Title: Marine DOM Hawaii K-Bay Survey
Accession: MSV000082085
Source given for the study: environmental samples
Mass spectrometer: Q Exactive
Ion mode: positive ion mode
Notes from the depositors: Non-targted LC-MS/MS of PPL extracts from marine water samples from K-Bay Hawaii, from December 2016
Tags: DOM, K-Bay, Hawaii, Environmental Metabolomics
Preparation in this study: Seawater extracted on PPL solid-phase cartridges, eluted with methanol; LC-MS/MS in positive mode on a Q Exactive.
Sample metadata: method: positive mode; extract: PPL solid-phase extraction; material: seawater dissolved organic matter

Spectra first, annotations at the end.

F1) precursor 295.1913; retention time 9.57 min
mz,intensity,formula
83.0857,13,C6H11+
85.0285,85,C4H5O2+
95.0856,6,C7H11+
101.0233,41,C4H5O3+
105.0336,6,C7H5O+
121.1012,10,C9H13+
133.1011,12,C10H13+
137.0597,8,C8H9O2+
139.1117,24,C9H15O+
161.0961,11,C11H13O+
163.0754,7,C10H11O2+
165.0545,11,C9H9O3+
175.1117,32,C12H15O+
176.1150,6,
179.1067,10,C11H15O2+
193.1223,29,C12H17O2+
203.1065,14,
219.1381,13,C14H19O2+ (C3H8O2 lost)
221.1173,100,C13H17O3+ (C4H10O lost)
222.1207,21,
239.1277,22,C13H19O4+ (C4H8 lost)
295.1898,24,C17H27O4+ precursor
F2) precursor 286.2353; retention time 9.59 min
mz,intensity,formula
81.0700,29,C6H9+
83.0856,35,C6H11+
93.0699,11,C7H9+
95.0855,80,C7H11+
97.1012,27,C7H13+
109.1012,60,C8H13+
111.0804,12,C7H11O+
119.0855,19,C9H11+
133.1011,22,C10H13+
137.0960,10,C9H13O+
147.1167,14,C11H15+
149.1326,9,C11H17+
151.1481,13,C11H19+
175.1481,96,C13H19+
176.1515,19,
193.1586,58,C13H21O+ (C3H11NO2 lost)
194.1619,11,
210.1852,28,C13H24NO+ (C3H8O2 lost)
211.1691,26,C13H23O2+ (C3H9NO lost)
228.1958,100,C13H26NO2+ (C3H6O lost)
229.1791,9,C13H25O3+ (C3H7N lost)
229.1993,21,
F3) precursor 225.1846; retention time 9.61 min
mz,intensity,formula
81.0701,14,C6H9+
85.1013,5,C6H13+
95.0492,16,C6H7O+
95.0856,54,C7H11+
96.0889,5,
97.0649,10,C6H9O+
107.0856,6,C8H11+
109.0649,10,C7H9O+
109.1013,16,C8H13+
113.0597,7,C6H9O2+
119.0856,5,C9H11+
121.1012,7,C9H13+
123.0804,100,C8H11O+
123.1167,18,C9H15+
124.0838,11,
133.1012,6,
137.0960,6,C9H13O+ (C5H12O lost)
149.1325,8,C11H17+ (C3H8O2 lost)
151.1119,7,C10H15O+ (C4H10O lost)
189.1638,10,C14H21+ (2 H2O lost)
207.1744,9,C14H23O+ (H2O lost)
225.1841,6,C14H25O2+ precursor
F4) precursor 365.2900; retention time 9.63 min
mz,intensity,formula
81.0702,9,C6H9+
93.0697,9,C7H9+
95.0856,12,C7H11+
97.1010,11,C7H13+
101.0961,11,C6H13O+
107.0854,10,C8H11+
109.0649,5,C7H9O+
109.1011,10,C8H13+
115.1118,100,C7H15O+
116.1152,9,
117.0911,68,C6H13O2+
119.0856,9,C9H11+
123.0804,11,C8H11O+
126.0221,5,
135.0805,5,C9H11O+
147.1169,5,C11H15+
173.1537,92,C10H21O2+
174.1568,14,
175.1329,5,C9H19O3+
325.1762,10,
348.2683,31,
349.2007,5,
F5) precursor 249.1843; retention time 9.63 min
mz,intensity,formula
79.0545,30,C6H7+
81.0701,70,C6H9+
95.0856,21,C7H11+
107.0856,13,C8H11+
119.0855,24,C9H11+
121.1014,15,C9H13+
133.1012,22,C10H13+
135.1167,13,C10H15+
147.0805,16,C10H11O+
147.1169,20,C11H15+
163.0279,13,
170.0561,16,
173.1326,31,C13H17+ (C3H8O2 lost)
175.1117,19,C12H15O+ (C4H10O lost)
189.1277,17,C13H17O+ (C3H8O lost)
189.1637,34,C14H21+ (C2H4O2 lost)
191.1430,54,C13H19O+ (C3H6O lost)
205.1587,20,C14H21O+ (C2H4O lost)
207.1745,28,C14H23O+ (C2H2O lost)
213.1639,15,C16H21+ (2 H2O lost)
231.1744,39,C16H23O+ (H2O lost)
249.1845,100,C16H25O2+ precursor
F6) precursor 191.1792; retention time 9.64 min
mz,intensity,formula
79.0545,6,C6H7+
83.0857,16,C6H11+
91.0543,11,C7H7+
93.0700,23,C7H9+ (C7H14 lost)
95.0856,6,C7H11+ (C7H12 lost)
105.0699,12,C8H9+ (C6H14 lost)
107.0856,45,C8H11+ (C6H12 lost)
108.0887,5,
109.1012,7,C8H13+ (C6H10 lost)
119.0493,30,
119.0855,23,C9H11+ (C5H12 lost)
121.1013,33,C9H13+ (C5H10 lost)
122.1046,5,
128.0193,6,
131.0852,5,
133.0650,10,
133.1012,9,C10H13+ (C4H10 lost)
135.1168,100,C10H15+ (C4H8 lost)
136.1202,12,
149.1326,12,C11H17+ (C3H6 lost)
165.0634,7,
191.1794,28,C14H23+ precursor
F7) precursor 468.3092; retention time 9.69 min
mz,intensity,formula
86.0966,16,C5H12N+
104.1070,81,C5H14NO+
105.1104,5,
125.0000,5,C2H6O4P+
184.0734,100,C5H15NO4P+
185.0775,5,
450.2990,7,C22H45NO6P+ (H2O lost)
468.3081,16,C22H47NO7P+ precursor
F8) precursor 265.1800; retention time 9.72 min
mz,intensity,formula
81.0700,5,C6H9+
87.0442,4,C4H7O2+
95.0856,7,C7H11+
105.0335,6,C7H5O+
107.0856,5,C8H11+
109.1011,6,C8H13+
119.0855,4,C9H11+
121.1010,4,C9H13+
123.0802,4,C8H11O+
133.1008,4,C10H13+
135.0441,6,C8H7O2+
147.1166,3,C11H15+
159.1169,3,C12H15+
163.1120,5,C11H15O+
191.1064,9,C12H15O2+ (C4H10O lost)
205.1581,3,C14H21O+ (C2H4O2 lost)
209.1172,12,C12H17O3+ (C4H8 lost)
219.1748,9,C15H23O+ (CH2O2 lost)
233.1537,4,C15H21O2+ (CH4O lost)
237.1278,4,
247.1694,4,C16H23O2+ (H2O lost)
265.1818,100,C16H25O3+ precursor
F9) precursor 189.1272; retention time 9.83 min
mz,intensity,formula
105.0698,4,C8H9+ (C5H8O lost)
119.0856,7,C9H11+ (C4H6O lost)
133.1011,5,C10H13+ (C3H4O lost)
143.0854,7,C11H11+ (C2H6O lost)
145.1011,14,C11H13+ (C2H4O lost)
147.0806,4,C10H11O+ (C3H6 lost)
147.1169,5,C11H15+ (C2H2O lost)
149.0234,9,
156.0935,30,C12H12+•
157.0970,6,
159.1169,21,C12H15+ (CH2O lost)
160.1204,3,
171.1168,80,C13H15+ (H2O lost)
172.1200,16,
174.1039,5,
189.1274,100,C13H17O+ precursor
F10) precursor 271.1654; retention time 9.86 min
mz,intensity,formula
83.0854,3,C6H11+
85.1013,8,C6H13+
95.0855,4,C7H11+
100.1119,9,
109.1008,2,C8H13+
160.1332,9,
171.1174,4,C13H15+
173.0961,6,C12H13O+ (C4H11NaO lost)
183.1161,2,C14H15+ (C2H9NaO2 lost)
187.1110,3,C13H15O+ (C3H9NaO lost)
195.1168,2,
195.1373,2,C12H19O2+ (C4H5Na lost)
211.1488,4,C16H19+ (H5NaO2 lost)
213.1269,2,
229.1586,9,C16H21O+ (H3NaO lost)
230.1396,3,
231.1776,6,
253.1221,3,
253.1582,4,C16H22NaO+ (H2O lost)
254.2468,4,
254.2840,4,
271.1659,100,C16H24NaO2+ precursor
F11) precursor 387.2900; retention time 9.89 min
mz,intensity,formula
81.0700,39,C6H9+
91.0541,23,C7H7+
93.0698,30,C7H9+
95.0854,46,C7H11+
105.0695,25,C8H9+
107.0856,43,C8H11+
109.1009,28,C8H13+
119.0852,28,C9H11+
121.1016,38,C9H13+
123.1163,25,C9H15+
135.1167,26,C10H15+
145.1008,28,C11H13+
159.1163,32,C12H15+
209.1325,23,C16H17+
213.1627,23,C16H21+
226.1799,35,
227.1421,24,C16H19O+
275.1989,23,C18H27O2+
369.2783,100,C25H37O2+ (H2O lost)
369.3346,25,
370.3487,73,
387.2888,24,C25H39O3+ precursor
F12) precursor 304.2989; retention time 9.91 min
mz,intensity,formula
91.0542,43,C7H7+
92.0576,4,
212.2372,24,C14H30N+ (C7H8 lost)
213.2406,4,
304.2991,100,C21H38N+ precursor
F13) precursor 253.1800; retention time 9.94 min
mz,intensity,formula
81.0701,11,C6H9+
95.0856,15,C7H11+
97.0284,10,C5H5O2+
107.0858,9,C8H11+
109.1012,10,C8H13+
119.0857,7,C9H11+
121.1013,8,C9H13+
123.0443,8,C7H7O2+
123.1166,6,C9H15+
133.1011,7,C10H13+
137.0963,9,C9H13O+
141.0546,50,C7H9O3+
161.1329,8,C12H17+ (C3H8O3 lost)
165.0699,7,
179.0856,28,
179.1067,20,C11H15O2+ (C4H10O lost)
197.1173,100,C11H17O3+ (C4H8 lost)
198.1208,16,
212.2012,16,
235.1689,7,C15H23O2+ (H2O lost)
235.2059,7,
253.1802,21,C15H25O3+ precursor
F14) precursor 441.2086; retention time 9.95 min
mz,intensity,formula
81.0698,3,C6H9+
87.0441,2,C4H7O2+
93.0697,2,C7H9+
95.0856,3,C7H11+
107.0854,3,C8H11+
109.1010,3,C8H13+
115.0867,7,
115.1115,2,C7H15O+
117.0909,3,C6H13O2+
119.0854,2,C9H11+
121.1010,2,C9H13+
133.1008,2,C10H13+
173.1534,3,C10H21O2+
174.1572,4,
297.1306,5,C13H22NaO6+
309.1301,6,C14H22NaO6+
327.1410,2,C14H24NaO7+
369.1527,10,
381.1884,37,C18H30NaO7+ (C2H4O2 lost)
382.1924,10,
424.3545,3,
441.2090,100,C20H34NaO9+ precursor
F15) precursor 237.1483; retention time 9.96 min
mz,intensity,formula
81.0701,30,C6H9+
83.0857,14,C6H11+
93.0700,17,C7H9+
95.0855,37,C7H11+
107.0857,25,C8H11+
109.1012,29,C8H13+
119.0857,14,C9H11+
121.1012,19,C9H13+
123.0804,15,C8H11O+
123.1167,22,C9H15+
127.0752,20,C7H11O2+
135.0805,16,C9H11O+
135.1168,18,C10H15+
153.0910,39,C9H13O2+ (C5H8O lost)
173.1324,17,C13H17+ (CH2O2 + H2O lost)
175.1481,14,C13H19+ (CH2O3 lost)
179.1429,17,C12H19O+ (C2H2O2 lost)
197.1531,18,
209.1534,23,C13H21O2+ (CO lost)
219.1389,27,C14H19O2+ (H2O lost)
219.1747,15,
237.1486,100,C14H21O3+ precursor
F16) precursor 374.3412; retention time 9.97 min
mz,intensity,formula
81.0700,2,C6H9+
83.0856,1,C6H11+
85.1015,7,C6H13+
87.0442,2,
91.0541,4,C7H7+
93.0700,2,C7H9+
95.0855,4,C7H11+
107.0856,2,C8H11+
109.1014,4,C8H13+
114.1278,9,C7H16N+
119.0855,2,C9H11+
121.1012,1,C9H13+
133.1013,1,C10H13+
135.0807,4,C9H11O+
149.0964,2,C10H13O+
163.1121,3,C11H15O+
261.2203,3,C18H29O+
336.2514,3,
339.1960,1,
356.3316,5,C25H42N+ (H2O lost)
357.3349,2,
374.3417,100,C25H44NO+ precursor
F17) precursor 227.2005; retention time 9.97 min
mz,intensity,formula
79.0544,4,C6H7+
81.0701,23,C6H9+
83.0857,17,C6H11+
85.0649,4,C5H9O+
90.9767,19,
93.0699,14,C7H9+
95.0856,50,C7H11+
96.0889,4,
97.1012,10,C7H13+
99.0805,3,C6H11O+
107.0856,13,C8H11+
109.1012,48,C8H13+
110.1045,5,
113.0961,4,C7H13O+
121.1012,13,C9H13+
123.1168,7,C9H15+
135.1168,21,
136.1201,3,
149.1326,11,C11H17+ (C3H10O2 lost)
151.1482,3,C11H19+ (C3H8O2 lost)
191.1794,9,C14H23+ (2 H2O lost)
227.2006,100,C14H27O2+ precursor
F18) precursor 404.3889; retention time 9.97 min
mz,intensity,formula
81.0700,3,C6H9+
91.0543,40,C7H7+
92.0576,3,
294.3143,2,C20H40N+
296.3302,3,C20H42N+
312.3254,24,C20H42NO+ (C7H8 lost)
313.3284,6,
404.3887,100,C27H50NO+ precursor
F19) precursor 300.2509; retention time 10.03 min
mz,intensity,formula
81.0701,15,C6H9+
83.0857,6,C6H11+
93.0700,10,C7H9+
95.0856,17,C7H11+
97.0649,7,C6H9O+
97.1012,12,C7H13+
107.0855,6,C8H11+
109.1012,47,C8H13+
111.1168,11,C8H15+
119.0854,7,C9H11+
121.1012,17,C9H13+
127.1117,100,C8H15O+
128.1150,9,
139.1117,39,C9H15O+
155.1065,13,C9H15O2+
156.1384,72,C9H18NO+
157.1419,8,
172.1333,27,C9H18NO2+
173.1174,34,C9H17O3+
174.1490,8,C9H20NO2+
283.1724,7,
283.2277,21,C17H31O3+ (NH3 lost)
F20) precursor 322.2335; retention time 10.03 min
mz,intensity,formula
81.0701,6,C6H9+
83.0856,3,C6H11+
93.0700,4,C7H9+
95.0855,10,C7H11+
97.0648,3,C6H9O+
97.1011,3,C7H13+
107.0856,4,C8H11+
109.1015,7,C8H13+
115.0754,10,C6H11O2+
115.1118,3,C7H15O+
119.0853,3,C9H11+
121.1017,5,C9H13+
123.1168,3,C9H15+
133.1010,3,C10H13+
135.1165,3,C10H15+
151.1117,3,C10H15O+
199.1690,4,C12H23O2+
277.1605,4,
281.1953,5,
287.2029,5,
305.2105,3,C17H30NaO3+ (NH3 lost)
322.2367,100,C17H33NNaO3+ precursor
F21) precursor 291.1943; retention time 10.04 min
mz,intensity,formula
81.0702,2,C6H9+
85.1014,4,C6H13+
89.0599,4,
95.0858,3,C7H11+
107.0855,2,C8H11+
109.1014,3,C8H13+
119.0856,2,C9H11+
121.1013,2,C9H13+
131.0857,2,C10H11+
133.1013,2,C10H13+
145.1010,2,C11H13+
149.0964,1,C10H13O+
151.0968,2,
171.1167,2,C13H15+
173.1330,1,C13H17+
215.1429,2,C15H19O+ (C3H8O2 lost)
231.1382,2,C15H19O2+ (C3H8O lost)
241.1942,1,
251.1642,6,C15H23O3+ (C3H4 lost)
273.1847,3,C18H25O2+ (H2O lost)
274.2519,4,
291.1960,100,C18H27O3+ precursor
F22) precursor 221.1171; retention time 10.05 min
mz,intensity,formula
81.0702,10,C6H9+
95.0858,15,C7H11+
105.0701,7,C8H9+
107.0855,10,C8H11+
109.1011,10,C8H13+
119.0492,12,C8H7O+
119.0854,14,C9H11+
121.1011,10,C9H13+
133.1009,13,C10H13+ (C3H4O3 lost)
147.0441,100,C9H7O2+ (C4H10O lost)
147.1168,8,C11H15+ (C2H2O3 lost)
148.0473,15,
161.1325,8,
163.0392,9,C9H7O3+ (C4H10 lost)
165.0547,52,C9H9O3+ (C4H8 lost)
165.0911,7,C10H13O2+ (C3H4O lost)
175.1482,19,
178.1223,10,
181.1592,8,
203.1068,15,C13H15O2+ (H2O lost)
203.1428,8,
221.1169,8,C13H17O3+ precursor
F23) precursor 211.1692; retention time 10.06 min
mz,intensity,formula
81.0701,22,C6H9+
83.0493,7,C5H7O+
83.0857,24,C6H11+
85.1013,14,C6H13+
95.0492,8,C6H7O+
95.0856,100,C7H11+
96.0889,8,
97.1012,34,C7H13+
99.0805,13,C6H11O+
109.0649,10,C7H9O+
109.1012,61,C8H13+
110.1045,6,
113.0598,9,C6H9O2+ (C7H14 lost)
123.0804,67,C8H11O+ (C5H12O lost)
123.1168,30,C9H15+ (C4H8O2 lost)
124.0838,7,
127.0753,12,C7H11O2+ (C6H12 lost)
137.0960,11,C9H13O+ (C4H10O lost)
140.0833,9,
141.0910,31,C8H13O2+ (C5H10 lost)
165.1638,33,C12H21+ (CH2O2 lost)
211.1693,91,C13H23O2+ precursor
F24) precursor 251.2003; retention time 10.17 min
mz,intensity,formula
81.0701,9,C6H9+
83.0857,8,C6H11+
85.1013,5,C6H13+
95.0856,11,C7H11+
97.1012,5,C7H13+
98.9842,8,
109.0648,7,C7H9O+
109.1013,14,C8H13+
123.1168,9,C9H15+
125.0961,5,C8H13O+
127.0754,27,C7H11O2+
165.1638,14,C12H21+ (C4H6O2 lost)
211.1694,100,C13H23O2+ (C3H4 lost)
251.1996,5,C16H27O2+ precursor
F25) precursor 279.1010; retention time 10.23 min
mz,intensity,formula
95.0856,5,
109.1012,4,
149.0420,6,
163.0579,10,
167.0857,50,C13H11+
168.0890,8,
177.0722,11,
178.0775,7,
179.0856,9,C14H11+
191.0888,6,
195.0805,47,C14H11O+ (C4H4O2 lost)
196.0838,9,
205.0618,4,
205.1044,7,
219.1745,6,
223.0756,100,C15H11O2+ (C3H4O lost)
224.0789,20,
233.0598,20,C16H9O2+ (C2H6O lost)
234.0631,5,
251.0703,58,C16H11O3+ (C2H4 lost)
252.0735,13,

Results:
F1 (295.1913): Ion C17H27O4+, likely [M+H]+ of C17H26O4; structure open. Confidence 0.85.
F2 (286.2353): Composition C16H32NO3+; not identified further. Confidence 0.99.
F3 (225.1846): Composition C14H25O2+; not identified further.
F4 (365.2900): Ion C19H41O6+, likely [M+H]+ of C19H40O6; structure open. Likely class: Organooxygen compounds. Confidence 0.98.
F5 (249.1843): Composition C16H25O2+; not identified further.
F6 (191.1792): Composition C14H23+; not identified further. May be an in-source fragment. Confidence 1.00.
F7 (468.3092): Fragments are those of a lysophosphatidylcholine. Mass fits LPC 14:0, C22H46NO7P, as [M+H]+.
F8 (265.1800): Composition C16H25O3+; not identified further.
F9 (189.1272): Composition C13H17O+; not identified further.
F10 (271.1654): Ion C16H24NaO2+, likely [M+Na]+ of C16H24O2; structure open. Confidence 0.96.
F11 (387.2900): Composition C25H39O3+; not identified further. Confidence 0.98.
F12 (304.2989): [M]+ of C21H38N: Benzododecinium, CCCCCCCCCCCC[N+](C)(C)Cc1ccccc1, or an isomer much like it. Likely class: Benzene and substituted derivatives. Confidence 0.97.
Possible structures for C21H38N [M]+ (probability): Benzododecinium, CCCCCCCCCCCC[N+](C)(C)Cc1ccccc1 (0.97) | none of these (0.03)
F13 (253.1800): Ion C15H25O3+, likely [M+H]+ of C15H24O3; structure open. Confidence 0.91.
F14 (441.2086): Ion C20H34NaO9+, likely [M+Na]+ of C20H34O9; structure open.
F15 (237.1483): Ion C14H21O3+, likely [M+H]+ of C14H20O3; structure open.
F16 (374.3412): Ion C25H44NO+, likely [M+H]+ of C25H43NO; structure open.
F17 (227.2005): Ion C14H27O2+, likely [M+H]+ of C14H26O2; structure open. Confidence 0.97.
F18 (404.3889): Composition C27H50NO+; not identified further. Likely class: Benzene and substituted derivatives.
Possible structures for C27H50NO [M]+ (probability): CCCCCCCCCCCCCCCCC(O)C[N+](C)(C)Cc1ccccc1 (in silico) (0.09) | C[N+](C)(CCCCCCCCCCCCCCCCCCO)Cc1ccccc1 (in silico) (0.03) | none of these (0.88)
F19 (300.2509): Composition C17H34NO3+; not identified further. Confidence 0.99.
F20 (322.2335): Composition C17H33NNaO3+; not identified further. This ion alone may not settle the call.
F21 (291.1943): Composition C18H27O3+; not identified further. Confidence 0.96.
F22 (221.1171): Ion C13H17O3+, likely [M+H]+ of C13H16O3; structure open. Confidence 0.93.
F23 (211.1692): Ion C13H23O2+, likely [M+H]+ of C13H22O2; structure open. Confidence 0.99.
F24 (251.2003): Composition C16H27O2+; not identified further. Confidence 0.94.
F25 (279.1010): Ion C18H15O3+, likely [M+H]+ of C18H14O3; structure open. Confidence 0.95.
Possible structures for C18H14O3 [M+H]+ (probability): 2-ethoxy-3-phenylnaphthalene-1,4-dione, CCOC1=C(c2ccccc2)C(=O)c2ccccc2C1=O (0.34) | 2-ethoxy-6-phenylnaphthalene-1,4-dione, CCOC1=CC(=O)c2cc(-c3ccccc3)ccc2C1=O (0.12) | 2-(4-ethoxyphenyl)naphthalene-1,4-dione, CCOc1ccc(C2=CC(=O)c3ccccc3C2=O)cc1 (0.05) | 2-ethoxy-5-phenylnaphthalene-1,4-dione, CCOC1=CC(=O)c2c(cccc2-c2ccccc2)C1=O (0.03) | none of these (0.46)
